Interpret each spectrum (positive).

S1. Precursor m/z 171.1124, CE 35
72.045 | 7% (C3H6NO+)
83.086 | 2% (C6H11+)
89.071 | 13% (C3H9N2O+)
108.081 | 1% (C7H10N+)
114.091 | 4% (C6H12NO+)
125.107 | 29% (C7H13N2+)
126.091 | 4% (C7H12NO+)
142.086 | 3% (C7H12NO2+)
153.102 | 1% (C8H13N2O+)
154.086 | 5% (C8H12NO2+)
171.112 | 100% (C8H15N2O2+ (precursor))
What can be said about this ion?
Composition C8H15N2O2+; not identified further. RT = 15.2 min.
Ranked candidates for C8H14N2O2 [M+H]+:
  0.10 1,5-diazecane-2,6-dione, O=C1CCCCNC(=O)CCN1
  0.90 not listed

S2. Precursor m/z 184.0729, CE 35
80.009 | 14%
86.097 | 36% (C5H12N+)
125.000 | 18% (C2H6O4P+)
184.073 | 100% (C5H15NO4P+ (precursor))
Annotation?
Composition C5H15NO4P+; not identified further. RT = 14.9 min

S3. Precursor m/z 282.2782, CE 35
69.071 | 100% (C5H9+)
70.082 | 22%
81.070 | 32% (C6H9+)
83.086 | 91% (C6H11+)
86.061 | 27% (C4H8NO+)
91.080 | 29%
95.086 | 49% (C7H11+)
97.102 | 71% (C7H13+)
111.117 | 43% (C8H15+)
135.118 | 39% (C10H15+)
149.133 | 36% (C11H17+)
163.150 | 30%
204.070 | 27%
214.940 | 54%
Identity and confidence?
Composition C18H36NO+; not identified further. RT = 15.1 min

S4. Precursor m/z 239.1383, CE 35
56.050 | 5% (C3H6N+)
148.112 | 5% (C10H14N+)
164.107 | 6% (C10H14NO+)
165.138 | 13% (C10H17N2+)
166.123 | 7% (C10H16NO+)
176.107 | 15% (C11H14NO+)
193.133 | 100% (C11H17N2O+)
194.118 | 4% (C11H16NO2+)
212.128 | 24% (C11H18NO3+)
221.128 | 12% (C12H17N2O2+)
239.139 | 34% (C12H19N2O3+ (precursor))
Identity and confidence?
Composition C12H19N2O3+; not identified further. RT = 15.1 min.
Ranked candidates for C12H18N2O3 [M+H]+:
  0.04 O=C(O)C1C2CNCC(C2)C2CCCC(=O)N21
  0.04 2-amino-6-(2-formyl-5-methylpyrrol-1-yl)hexanoic acid, Cc1ccc(C=O)n1CCCCC(N)C(=O)O (in silico)
  0.03 O=C(O)C1CC2(CN1)CC1(CCCC1)NC2=O
  0.89 not listed

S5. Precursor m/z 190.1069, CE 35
98.060 | 21% (C5H8NO+)
116.071 | 100% (C5H10NO2+)
149.024 | 10%
162.055 | 9%
190.108 | 18% (C8H16NO4+ (precursor))
Best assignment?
Composition C8H16NO4+; not identified further. Likely class: Carboxylic acids and derivatives. RT = 15.2 min

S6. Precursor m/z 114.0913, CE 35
70.066 | 100% (C4H8N+)
77.980 | 19%
88.076 | 56% (C4H10NO+)
101.035 | 21%
104.967 | 22%
Best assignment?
Composition C6H12NO+; not identified further. RT = 15.0 min.
Ranked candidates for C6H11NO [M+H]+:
  0.26 2,4,5-trimethyl-2,5-dihydro-1,3-oxazole, CC1=NC(C)OC1C
  0.74 not listed

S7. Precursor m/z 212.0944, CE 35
58.066 | 1% (C3H8N+)
72.081 | 2% (C4H10N+)
90.092 | 7% (C4H12NO+)
123.011 | 5% (C3H7O3S+)
168.069 | 3% (C5H14NO3S+)
212.095 | 100% (C7H18NO4S+ (precursor))
Identity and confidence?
Composition C7H18NO4S+; not identified further. RT = 15.1 min

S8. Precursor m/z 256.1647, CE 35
89.060 | 4%
165.139 | 5% (C10H17N2+)
166.976 | 8%
176.108 | 4% (C11H14NO+)
193.133 | 100% (C11H17N2O+)
212.032 | 13%
212.129 | 9% (C11H18NO3+)
221.129 | 6% (C12H17N2O2+)
239.139 | 64% (C12H19N2O3+)
Which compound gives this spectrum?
Ion C12H22N3O3+, likely [M+NH4]+ of C12H18N2O3; structure open. RT = 15.3 min

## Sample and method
Organism or sample type: Mus musculus
Mass spectrometer: Thermo Q Exactive Orbitrap
Time: embryonic day 12
Health: diabetic pregnancy (hyperglycemic)
Material: fetal heart
Genotype: Akita diabetic dam
Treatment: 13C-glucose infusion of dam for 3 hours
Sample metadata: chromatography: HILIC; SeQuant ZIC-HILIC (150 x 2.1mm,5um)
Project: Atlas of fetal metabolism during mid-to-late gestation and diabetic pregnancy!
